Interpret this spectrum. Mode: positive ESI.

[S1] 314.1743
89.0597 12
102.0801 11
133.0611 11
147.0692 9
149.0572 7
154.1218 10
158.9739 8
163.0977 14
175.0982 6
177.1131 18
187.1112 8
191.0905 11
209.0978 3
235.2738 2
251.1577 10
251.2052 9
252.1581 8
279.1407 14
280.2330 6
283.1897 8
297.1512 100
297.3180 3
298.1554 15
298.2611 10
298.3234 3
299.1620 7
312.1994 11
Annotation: Best ion formula, uncertain: C19H24NO3+. (p = 0.84). Eluted at 2.2 min.
Peak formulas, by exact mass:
- 297.1512 = C19H21O3+ (loss of NH3)
- 279.1407 = C19H19O2+ (loss of H2O + NH3)
- 187.1112 = C13H15O+
- 154.1218 = C9H16NO+

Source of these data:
Organism or sample type: Homo sapiens
Acquired on: maXis
Study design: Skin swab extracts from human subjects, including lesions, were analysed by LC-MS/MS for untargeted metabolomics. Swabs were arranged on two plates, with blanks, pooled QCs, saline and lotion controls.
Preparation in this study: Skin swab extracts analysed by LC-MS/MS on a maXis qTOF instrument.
Run details: material: skin swab extract
Title: skin swabs
